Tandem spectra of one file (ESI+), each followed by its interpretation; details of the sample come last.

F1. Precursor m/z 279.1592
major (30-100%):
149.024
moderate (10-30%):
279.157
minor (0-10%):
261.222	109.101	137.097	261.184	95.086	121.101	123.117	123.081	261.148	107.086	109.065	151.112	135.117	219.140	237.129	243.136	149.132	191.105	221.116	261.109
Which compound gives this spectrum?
Likely formula C16H22O4 ([M+H]+, ion C16H23O4+). Likely class: Benzene and substituted derivatives. Confidence 0.97. Eluted at 302 s.
Chance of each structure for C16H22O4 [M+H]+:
  Dibutyl phthalate, CCCCOC(=O)c1ccccc1C(=O)OCCCC (0.30)
  Diisobutyl phthalate, CC(C)COC(=O)c1ccccc1C(=O)OCC(C)C (0.07)
  MEHP, CCCCC(CC)COC(=O)c1ccccc1C(=O)O (0.06)
  Octyl hydrogen phthalate, CCCCCCCCOC(=O)c1ccccc1C(=O)O (0.05)
  other (0.52)
Peaks:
  m/z 279.157 C16H23O4+ precursor
  m/z 149.024 C8H5O3+ (loss of C8H18O)
  m/z 137.097 C9H13O+ (loss of C7H10O3)
  m/z 121.101 C9H13+ (loss of C7H10O4)
  m/z 109.101 C8H13+ (loss of C8H10O4)
  m/z 95.086 C7H11+ (loss of C9H12O4)

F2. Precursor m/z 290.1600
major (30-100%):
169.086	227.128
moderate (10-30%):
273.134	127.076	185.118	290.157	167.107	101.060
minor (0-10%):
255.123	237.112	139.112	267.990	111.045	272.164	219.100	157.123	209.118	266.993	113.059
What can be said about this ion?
Composition C13H24NO6+; not identified further. Confidence 0.99. Eluted at 118 s.
Peaks:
  m/z 273.134 C13H21O6+ (loss of NH3)
  m/z 255.123 C13H19O5+ (loss of H2O + NH3)
  m/z 237.112 C13H17O4+ (loss of 2 H2O + NH3)
  m/z 227.128 C12H19O4+ (loss of CH5NO2)
  m/z 185.118 C10H17O3+ (loss of C3H7NO3)
  m/z 169.086 C9H13O3+ (loss of C4H11NO3)
  m/z 167.107 C10H15O2+ (loss of C3H9NO4)
  m/z 139.112 C9H15O+ (loss of C4H9NO5)
  m/z 127.076 C7H11O2+ (loss of C6H13NO4)
  m/z 111.045 C6H7O2+ (loss of C7H17NO4)
  m/z 101.060 C5H9O2+ (loss of C8H15NO4)

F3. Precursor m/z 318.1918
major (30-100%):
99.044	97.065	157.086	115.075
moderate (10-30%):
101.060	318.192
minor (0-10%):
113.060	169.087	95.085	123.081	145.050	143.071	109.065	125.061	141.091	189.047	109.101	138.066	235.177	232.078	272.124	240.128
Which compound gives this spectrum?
Likely formula C15H24O6 ([M+NH4]+, ion C15H28NO6+). Confidence 0.93. Eluted at 16 s.
Peaks:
  m/z 318.192 C15H28NO6+ precursor
  m/z 169.087 C9H13O3+ (loss of C6H15NO3)
  m/z 157.086 C8H13O3+ (loss of C7H15NO3)
  m/z 145.050 C6H9O4+ (loss of C9H19NO2)
  m/z 143.071 C7H11O3+ (loss of C8H17NO3)
  m/z 141.091 C8H13O2+ (loss of C7H15NO4)
  m/z 125.061 C7H9O2+ (loss of C8H19NO4)
  m/z 123.081 C8H11O+ (loss of C7H17NO5)
  m/z 115.075 C6H11O2+
  m/z 113.060 C6H9O2+
  m/z 109.065 C7H9O+
  m/z 101.060 C5H9O2+
  m/z 99.044 C5H7O2+
  m/z 97.065 C6H9O+
  m/z 95.085 C7H11+

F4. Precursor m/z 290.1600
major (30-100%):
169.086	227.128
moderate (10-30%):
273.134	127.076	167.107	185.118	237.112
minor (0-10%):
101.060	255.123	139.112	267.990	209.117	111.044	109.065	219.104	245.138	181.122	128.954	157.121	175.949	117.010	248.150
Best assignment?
Composition C13H24NO6+; not identified further. Confidence 0.99. Eluted at 99 s.
Peaks:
  m/z 273.134 C13H21O6+ (loss of NH3)
  m/z 255.123 C13H19O5+ (loss of H2O + NH3)
  m/z 237.112 C13H17O4+ (loss of 2 H2O + NH3)
  m/z 227.128 C12H19O4+ (loss of CH5NO2)
  m/z 209.117 C12H17O3+ (loss of CH7NO3)
  m/z 185.118 C10H17O3+ (loss of C3H7NO3)
  m/z 169.086 C9H13O3+ (loss of C4H11NO3)
  m/z 167.107 C10H15O2+ (loss of C3H9NO4)
  m/z 139.112 C9H15O+ (loss of C4H9NO5)
  m/z 127.076 C7H11O2+ (loss of C6H13NO4)
  m/z 111.044 C6H7O2+ (loss of C7H17NO4)
  m/z 101.060 C5H9O2+ (loss of C8H15NO4)

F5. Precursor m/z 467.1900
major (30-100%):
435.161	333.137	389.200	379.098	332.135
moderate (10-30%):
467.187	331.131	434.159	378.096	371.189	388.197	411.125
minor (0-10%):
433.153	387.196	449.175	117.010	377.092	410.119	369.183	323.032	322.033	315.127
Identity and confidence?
Unknown. Eluted at 267 s.

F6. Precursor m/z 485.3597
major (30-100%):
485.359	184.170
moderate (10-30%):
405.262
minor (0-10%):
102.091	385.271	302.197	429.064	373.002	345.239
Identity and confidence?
Likely formula C26H48N2O6 ([M+H]+, ion C26H49N2O6+). Confidence 0.91. Eluted at 208 s.
Chance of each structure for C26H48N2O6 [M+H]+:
  CC1(C)CC(OC(=O)CCC(=O)OC2CC(C)(C)N(CCO)C(C)(C)C2)CC(C)(C)N1CCO (0.23)
  CC1(C)CC(O)CC(C)(C)N1CCOC(=O)CCC(=O)OCCN1C(C)(C)CC(O)CC1(C)C (in silico) (0.08)
  CCON1C(C)(C)CC(OC(=O)CCC(=O)OC2CC(C)(C)N(OCC)C(C)(C)C2)CC1(C)C (0.06)
  CC(O)N1C(C)(C)CC(OC(=O)CCC(=O)OC2CC(C)(C)N(C(C)O)C(C)(C)C2)CC1(C)C (0.05)
  other (0.58)
Peaks:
  m/z 485.359 C26H49N2O6+ precursor
  m/z 385.271 C20H37N2O5+ (loss of C6H12O)
  m/z 302.197 C15H28NO5+ (loss of C11H21NO)
  m/z 184.170 C11H22NO+
  m/z 102.091 C5H12NO+

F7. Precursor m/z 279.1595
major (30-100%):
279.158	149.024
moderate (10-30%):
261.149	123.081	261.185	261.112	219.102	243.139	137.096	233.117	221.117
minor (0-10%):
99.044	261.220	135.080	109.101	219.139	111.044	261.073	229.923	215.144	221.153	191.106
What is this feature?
Likely formula C16H22O4 ([M+H]+, ion C16H23O4+). Confidence 0.82. Eluted at 20 s.
Peaks:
  m/z 279.158 C16H23O4+ precursor
  m/z 261.149 C16H21O3+ (loss of H2O)
  m/z 243.139 C16H19O2+ (loss of 2 H2O)
  m/z 233.117 C14H17O3+ (loss of C2H6O)
  m/z 221.117 C13H17O3+ (loss of C3H6O)
  m/z 219.139 C14H19O2+ (loss of C2H4O2)
  m/z 219.102 C13H15O3+ (loss of C3H8O)
  m/z 215.144 C15H19O+ (loss of CH2O2 + H2O)
  m/z 191.106 C12H15O2+ (loss of C4H8O2)
  m/z 149.024 C8H5O3+ (loss of C8H18O)
  m/z 137.096 C9H13O+ (loss of C7H10O3)
  m/z 135.080 C9H11O+ (loss of C7H12O3)
  m/z 123.081 C8H11O+ (loss of C8H12O3)
  m/z 111.044 C6H7O2+ (loss of C10H16O2)
  m/z 109.101 C8H13+ (loss of C8H10O4)
  m/z 99.044 C5H7O2+ (loss of C11H16O2)

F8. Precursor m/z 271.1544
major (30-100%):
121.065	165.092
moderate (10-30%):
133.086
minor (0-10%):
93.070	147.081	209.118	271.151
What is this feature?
Composition C14H23O5+; not identified further. Confidence 1.00. Eluted at 374 s.
Peaks:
  m/z 165.092 C10H13O2+ (loss of C4H10O3)
  m/z 147.081 C10H11O+ (loss of C4H12O4)
  m/z 133.086 C6H13O3+ (loss of C8H10O2)
  m/z 121.065 C8H9O+ (loss of C6H14O4)
  m/z 93.070 C7H9+ (loss of C7H14O5)

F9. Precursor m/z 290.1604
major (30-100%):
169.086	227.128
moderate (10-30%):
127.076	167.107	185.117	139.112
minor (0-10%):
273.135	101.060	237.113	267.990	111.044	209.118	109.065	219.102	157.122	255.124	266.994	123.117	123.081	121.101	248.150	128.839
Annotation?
Composition C13H24NO6+; not identified further. Confidence 0.99. Eluted at 86 s.
Peaks:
  m/z 273.135 C13H21O6+ (loss of NH3)
  m/z 237.113 C13H17O4+ (loss of 2 H2O + NH3)
  m/z 227.128 C12H19O4+ (loss of CH5NO2)
  m/z 209.118 C12H17O3+ (loss of CH7NO3)
  m/z 185.117 C10H17O3+ (loss of C3H7NO3)
  m/z 169.086 C9H13O3+ (loss of C4H11NO3)
  m/z 167.107 C10H15O2+ (loss of C3H9NO4)
  m/z 139.112 C9H15O+ (loss of C4H9NO5)
  m/z 127.076 C7H11O2+ (loss of C6H13NO4)
  m/z 111.044 C6H7O2+ (loss of C7H17NO4)
  m/z 109.065 C7H9O+ (loss of C6H15NO5)
  m/z 101.060 C5H9O2+ (loss of C8H15NO4)

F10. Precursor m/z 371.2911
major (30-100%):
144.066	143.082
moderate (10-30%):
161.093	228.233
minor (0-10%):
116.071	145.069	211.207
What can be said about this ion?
Level 3: related to the [M+H]+ ion of Ornithine-C14:0, CCCCCCCCCCCCCC(=O)NC(CCCN)C(=O)O, with +CO (+27.9949 Da). Likely C20H38N2O4, observed as [M+H]+. The scaffold is a hypothesis. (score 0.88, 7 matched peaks). Eluted at 403 s.
Peaks:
  m/z 228.233 C14H30NO+ (loss of C6H9NO3)
  m/z 211.207 C14H27O+ (loss of C6H12N2O3)
  m/z 161.093 C6H13N2O3+
  m/z 144.066 C6H10NO3+
  m/z 143.082 C6H11N2O2+
  m/z 116.071 C5H10NO2+

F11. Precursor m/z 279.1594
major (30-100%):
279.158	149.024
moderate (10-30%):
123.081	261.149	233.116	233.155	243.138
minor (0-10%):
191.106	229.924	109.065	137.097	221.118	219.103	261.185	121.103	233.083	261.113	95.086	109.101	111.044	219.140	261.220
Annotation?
Composition C16H23O4+; not identified further. Confidence 1.00. Eluted at 9 s.
Peaks:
  m/z 279.158 C16H23O4+ precursor
  m/z 261.149 C16H21O3+ (loss of H2O)
  m/z 243.138 C16H19O2+ (loss of 2 H2O)
  m/z 233.155 C15H21O2+ (loss of CH2O2)
  m/z 221.118 C13H17O3+ (loss of C3H6O)
  m/z 219.103 C13H15O3+ (loss of C3H8O)
  m/z 149.024 C8H5O3+ (loss of C8H18O)
  m/z 137.097 C9H13O+ (loss of C7H10O3)
  m/z 123.081 C8H11O+ (loss of C8H12O3)
  m/z 121.103 C9H13+ (loss of C7H10O4)
  m/z 111.044 C6H7O2+ (loss of C10H16O2)
  m/z 109.101 C8H13+ (loss of C8H10O4)
  m/z 109.065 C7H9O+ (loss of C9H14O3)
  m/z 95.086 C7H11+ (loss of C9H12O4)

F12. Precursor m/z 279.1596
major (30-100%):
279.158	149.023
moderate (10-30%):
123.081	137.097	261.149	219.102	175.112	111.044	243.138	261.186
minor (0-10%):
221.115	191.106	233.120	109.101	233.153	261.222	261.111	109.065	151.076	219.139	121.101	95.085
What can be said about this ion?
Composition C16H23O4+; not identified further. Confidence 1.00. Eluted at 47 s.
Peaks:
  m/z 279.158 C16H23O4+ precursor
  m/z 261.149 C16H21O3+ (loss of H2O)
  m/z 243.138 C16H19O2+ (loss of 2 H2O)
  m/z 219.139 C14H19O2+ (loss of C2H4O2)
  m/z 219.102 C13H15O3+ (loss of C3H8O)
  m/z 175.112 C12H15O+ (loss of C4H8O3)
  m/z 151.076 C9H11O2+ (loss of C7H12O2)
  m/z 149.023 C8H5O3+ (loss of C8H18O)
  m/z 137.097 C9H13O+ (loss of C7H10O3)
  m/z 123.081 C8H11O+ (loss of C8H12O3)
  m/z 121.101 C9H13+ (loss of C7H10O4)
  m/z 111.044 C6H7O2+ (loss of C10H16O2)
  m/z 109.101 C8H13+ (loss of C8H10O4)
  m/z 109.065 C7H9O+ (loss of C9H14O3)
  m/z 95.085 C7H11+ (loss of C9H12O4)

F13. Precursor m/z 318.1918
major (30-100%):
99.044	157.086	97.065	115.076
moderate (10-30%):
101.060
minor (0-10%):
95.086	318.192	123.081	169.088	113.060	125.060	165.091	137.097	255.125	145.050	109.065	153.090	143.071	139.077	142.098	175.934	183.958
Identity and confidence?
Likely formula C15H24O6 ([M+NH4]+, ion C15H28NO6+). Confidence 0.93. Eluted at 29 s.
Peaks:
  m/z 318.192 C15H28NO6+ precursor
  m/z 165.091 C10H13O2+ (loss of C5H15NO4)
  m/z 157.086 C8H13O3+ (loss of C7H15NO3)
  m/z 137.097 C9H13O+ (loss of C6H15NO5)
  m/z 125.060 C7H9O2+ (loss of C8H19NO4)
  m/z 123.081 C8H11O+ (loss of C7H17NO5)
  m/z 115.076 C6H11O2+
  m/z 113.060 C6H9O2+
  m/z 101.060 C5H9O2+
  m/z 99.044 C5H7O2+
  m/z 97.065 C6H9O+
  m/z 95.086 C7H11+

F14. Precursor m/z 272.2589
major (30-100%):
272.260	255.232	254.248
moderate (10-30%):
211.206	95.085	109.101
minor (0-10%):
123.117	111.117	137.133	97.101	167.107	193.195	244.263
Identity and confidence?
[M+H]+ of C16H33NO2. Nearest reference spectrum Myristoyl Ethanolamide, C(CCCCC)CCCCCCCC(=O)NCCO; the fit is partial, so an isomer is as likely. Lipid shorthand: NAE 14:0. Chain isomers are possible. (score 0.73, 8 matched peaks). Eluted at 439 s.
Peaks:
  m/z 272.260 C16H34NO2+ precursor
  m/z 255.232 C16H31O2+ (loss of NH3)
  m/z 254.248 C16H32NO+ (loss of H2O)
  m/z 211.206 C14H27O+ (loss of C2H7NO)
  m/z 123.117 C9H15+ (loss of C7H19NO2)
  m/z 111.117 C8H15+ (loss of C8H19NO2)
  m/z 109.101 C8H13+ (loss of C8H21NO2)
  m/z 97.101 C7H13+ (loss of C9H21NO2)
  m/z 95.085 C7H11+ (loss of C9H23NO2)

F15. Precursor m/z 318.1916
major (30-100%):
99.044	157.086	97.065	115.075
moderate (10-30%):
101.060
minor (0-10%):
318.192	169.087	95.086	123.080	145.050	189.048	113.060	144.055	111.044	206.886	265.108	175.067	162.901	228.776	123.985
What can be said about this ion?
Likely formula C15H24O6 ([M+NH4]+, ion C15H28NO6+). Confidence 0.92. Eluted at 5 s.
Peaks:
  m/z 318.192 C15H28NO6+ precursor
  m/z 169.087 C9H13O3+ (loss of C6H15NO3)
  m/z 157.086 C8H13O3+ (loss of C7H15NO3)
  m/z 145.050 C6H9O4+ (loss of C9H19NO2)
  m/z 123.080 C8H11O+ (loss of C7H17NO5)
  m/z 115.075 C6H11O2+
  m/z 113.060 C6H9O2+
  m/z 101.060 C5H9O2+
  m/z 99.044 C5H7O2+
  m/z 97.065 C6H9O+
  m/z 95.086 C7H11+

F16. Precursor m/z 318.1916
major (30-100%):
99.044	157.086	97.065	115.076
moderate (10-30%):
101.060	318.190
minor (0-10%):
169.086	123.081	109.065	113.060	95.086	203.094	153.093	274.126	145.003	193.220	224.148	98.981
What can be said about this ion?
Likely formula C15H24O6 ([M+NH4]+, ion C15H28NO6+). Confidence 0.93. Eluted at 117 s.
Peaks:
  m/z 318.190 C15H28NO6+ precursor
  m/z 169.086 C9H13O3+ (loss of C6H15NO3)
  m/z 157.086 C8H13O3+ (loss of C7H15NO3)
  m/z 123.081 C8H11O+ (loss of C7H17NO5)
  m/z 115.076 C6H11O2+
  m/z 113.060 C6H9O2+
  m/z 109.065 C7H9O+
  m/z 101.060 C5H9O2+
  m/z 99.044 C5H7O2+
  m/z 97.065 C6H9O+
  m/z 95.086 C7H11+

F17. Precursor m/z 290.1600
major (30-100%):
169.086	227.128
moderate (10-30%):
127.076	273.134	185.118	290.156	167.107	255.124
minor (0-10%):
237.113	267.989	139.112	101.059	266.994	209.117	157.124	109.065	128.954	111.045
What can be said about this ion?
Composition C13H24NO6+; not identified further. Confidence 0.99. Eluted at 37 s.
Peaks:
  m/z 273.134 C13H21O6+ (loss of NH3)
  m/z 255.124 C13H19O5+ (loss of H2O + NH3)
  m/z 237.113 C13H17O4+ (loss of 2 H2O + NH3)
  m/z 227.128 C12H19O4+ (loss of CH5NO2)
  m/z 209.117 C12H17O3+ (loss of CH7NO3)
  m/z 185.118 C10H17O3+ (loss of C3H7NO3)
  m/z 169.086 C9H13O3+ (loss of C4H11NO3)
  m/z 167.107 C10H15O2+ (loss of C3H9NO4)
  m/z 139.112 C9H15O+ (loss of C4H9NO5)
  m/z 127.076 C7H11O2+ (loss of C6H13NO4)
  m/z 101.059 C5H9O2+ (loss of C8H15NO4)

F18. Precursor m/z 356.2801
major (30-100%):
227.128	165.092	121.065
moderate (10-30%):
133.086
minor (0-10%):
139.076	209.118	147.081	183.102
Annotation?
Composition C20H38NO4+; not identified further. Likely class: Benzene and substituted derivatives. Confidence 1.00. Eluted at 376 s.
Peaks:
  m/z 227.128 C12H19O4+ (loss of C8H19N)
  m/z 165.092 C10H13O2+ (loss of C10H25NO2)
  m/z 139.076 C8H11O2+
  m/z 121.065 C8H9O+

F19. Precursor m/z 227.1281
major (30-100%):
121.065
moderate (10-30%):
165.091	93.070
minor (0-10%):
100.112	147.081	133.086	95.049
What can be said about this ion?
Composition C12H19O4+; not identified further. Confidence 1.00. May be an in-source fragment of F18. Eluted at 380 s.
Peaks:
  m/z 165.091 C10H13O2+ (loss of C2H6O2)
  m/z 121.065 C8H9O+ (loss of C4H10O3)
  m/z 93.070 C7H9+ (loss of C5H10O4)

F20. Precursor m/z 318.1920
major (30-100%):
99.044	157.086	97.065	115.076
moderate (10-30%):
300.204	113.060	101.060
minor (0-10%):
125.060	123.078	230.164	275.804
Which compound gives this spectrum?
Likely formula C15H24O6 ([M+NH4]+, ion C15H28NO6+). Confidence 0.91. Eluted at 201 s.
Peaks:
  m/z 157.086 C8H13O3+ (loss of C7H15NO3)
  m/z 125.060 C7H9O2+ (loss of C8H19NO4)
  m/z 115.076 C6H11O2+
  m/z 113.060 C6H9O2+
  m/z 101.060 C5H9O2+
  m/z 99.044 C5H7O2+
  m/z 97.065 C6H9O+

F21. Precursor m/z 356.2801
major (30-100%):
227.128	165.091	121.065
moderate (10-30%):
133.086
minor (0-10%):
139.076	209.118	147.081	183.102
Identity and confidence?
Composition C20H38NO4+; not identified further. Confidence 1.00. Eluted at 237 s.
Peaks:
  m/z 227.128 C12H19O4+ (loss of C8H19N)
  m/z 165.091 C10H13O2+ (loss of C10H25NO2)
  m/z 139.076 C8H11O2+
  m/z 121.065 C8H9O+

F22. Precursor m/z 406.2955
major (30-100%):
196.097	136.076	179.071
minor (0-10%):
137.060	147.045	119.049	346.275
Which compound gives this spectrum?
Composition C24H40NO4+; not identified further. Confidence 1.00. Eluted at 448 s.
Peaks:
  m/z 196.097 C10H14NO3+
  m/z 179.071 C10H11O3+
  m/z 137.060 C8H9O2+
  m/z 136.076 C8H10NO+

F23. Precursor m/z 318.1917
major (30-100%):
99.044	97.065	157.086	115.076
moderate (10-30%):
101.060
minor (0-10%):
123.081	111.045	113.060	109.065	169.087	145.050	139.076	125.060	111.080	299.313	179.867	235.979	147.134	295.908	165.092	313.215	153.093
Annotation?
Likely formula C15H24O6 ([M+NH4]+, ion C15H28NO6+). Confidence 0.92. Eluted at 104 s.
Peaks:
  m/z 169.087 C9H13O3+ (loss of C6H15NO3)
  m/z 157.086 C8H13O3+ (loss of C7H15NO3)
  m/z 145.050 C6H9O4+ (loss of C9H19NO2)
  m/z 139.076 C8H11O2+ (loss of C7H17NO4)
  m/z 123.081 C8H11O+ (loss of C7H17NO5)
  m/z 115.076 C6H11O2+
  m/z 113.060 C6H9O2+
  m/z 111.045 C6H7O2+
  m/z 109.065 C7H9O+
  m/z 101.060 C5H9O2+
  m/z 99.044 C5H7O2+
  m/z 97.065 C6H9O+

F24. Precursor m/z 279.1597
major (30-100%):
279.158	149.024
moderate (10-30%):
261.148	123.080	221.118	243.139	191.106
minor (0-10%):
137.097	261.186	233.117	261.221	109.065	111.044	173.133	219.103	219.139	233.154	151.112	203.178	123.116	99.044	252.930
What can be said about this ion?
Likely formula C16H22O4 ([M+H]+, ion C16H23O4+). Confidence 0.93. Eluted at 120 s.
Chance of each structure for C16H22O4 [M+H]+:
  Dibutyl phthalate, CCCCOC(=O)c1ccccc1C(=O)OCCCC (0.15)
  Octyl hydrogen phthalate, CCCCCCCCOC(=O)c1ccccc1C(=O)O (0.03)
  other (0.82)
Peaks:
  m/z 279.158 C16H23O4+ precursor
  m/z 261.148 C16H21O3+ (loss of H2O)
  m/z 243.139 C16H19O2+ (loss of 2 H2O)
  m/z 233.154 C15H21O2+ (loss of CH2O2)
  m/z 233.117 C14H17O3+ (loss of C2H6O)
  m/z 221.118 C13H17O3+ (loss of C3H6O)
  m/z 219.139 C14H19O2+ (loss of C2H4O2)
  m/z 173.133 C13H17+ (loss of C3H6O4)
  m/z 151.112 C10H15O+ (loss of C6H8O3)
  m/z 149.024 C8H5O3+ (loss of C8H18O)
  m/z 137.097 C9H13O+ (loss of C7H10O3)
  m/z 123.116 C9H15+ (loss of C7H8O4)
  m/z 123.080 C8H11O+ (loss of C8H12O3)
  m/z 111.044 C6H7O2+ (loss of C10H16O2)
  m/z 109.065 C7H9O+ (loss of C9H14O3)
  m/z 99.044 C5H7O2+ (loss of C11H16O2)

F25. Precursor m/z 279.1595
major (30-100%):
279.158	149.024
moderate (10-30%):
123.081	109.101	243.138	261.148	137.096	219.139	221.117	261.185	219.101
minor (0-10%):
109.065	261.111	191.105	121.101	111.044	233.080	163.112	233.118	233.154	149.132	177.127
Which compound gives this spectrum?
Likely formula C16H22O4 ([M+H]+, ion C16H23O4+). Confidence 0.85. Eluted at 34 s.
Chance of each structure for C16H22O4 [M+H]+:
  Dibutyl phthalate, CCCCOC(=O)c1ccccc1C(=O)OCCCC (0.20)
  other (0.80)
Peaks:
  m/z 279.158 C16H23O4+ precursor
  m/z 261.148 C16H21O3+ (loss of H2O)
  m/z 243.138 C16H19O2+ (loss of 2 H2O)
  m/z 233.154 C15H21O2+ (loss of CH2O2)
  m/z 233.118 C14H17O3+ (loss of C2H6O)
  m/z 221.117 C13H17O3+ (loss of C3H6O)
  m/z 219.139 C14H19O2+ (loss of C2H4O2)
  m/z 163.112 C11H15O+ (loss of C5H8O3)
  m/z 149.024 C8H5O3+ (loss of C8H18O)
  m/z 137.096 C9H13O+ (loss of C7H10O3)
  m/z 123.081 C8H11O+ (loss of C8H12O3)
  m/z 121.101 C9H13+ (loss of C7H10O4)
  m/z 111.044 C6H7O2+ (loss of C10H16O2)
  m/z 109.101 C8H13+ (loss of C8H10O4)
  m/z 109.065 C7H9O+ (loss of C9H14O3)

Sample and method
Sample origin: Homo sapiens
MS platform: LTQ Velos ETD
Clinical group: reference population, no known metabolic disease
Method: LC-MS/MS lipidomics, positive mode
Material: cerebrospinal fluid
Dataset: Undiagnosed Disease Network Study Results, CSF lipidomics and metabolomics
